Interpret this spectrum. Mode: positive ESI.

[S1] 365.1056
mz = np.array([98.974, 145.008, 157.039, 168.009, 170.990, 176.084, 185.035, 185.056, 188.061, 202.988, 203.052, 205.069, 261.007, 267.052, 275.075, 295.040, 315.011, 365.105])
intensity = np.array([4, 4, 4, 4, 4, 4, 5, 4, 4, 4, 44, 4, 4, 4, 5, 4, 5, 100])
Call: The ion is C12H22NaO11+. Class: Organooxygen compounds. Eluted at 0.3 min.
Assigned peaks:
  170.990: C4H4NaO6+
  203.052: C6H12NaO6+
  365.105: C12H22NaO11+ (precursor)

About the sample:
Source: Citrus sinensis
MS platform: maXis 4G
Preparation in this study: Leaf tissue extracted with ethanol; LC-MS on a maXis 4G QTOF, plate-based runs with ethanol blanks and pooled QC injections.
Material: leaf
Extract: ethanol
Strain: Valencia orange
Dataset: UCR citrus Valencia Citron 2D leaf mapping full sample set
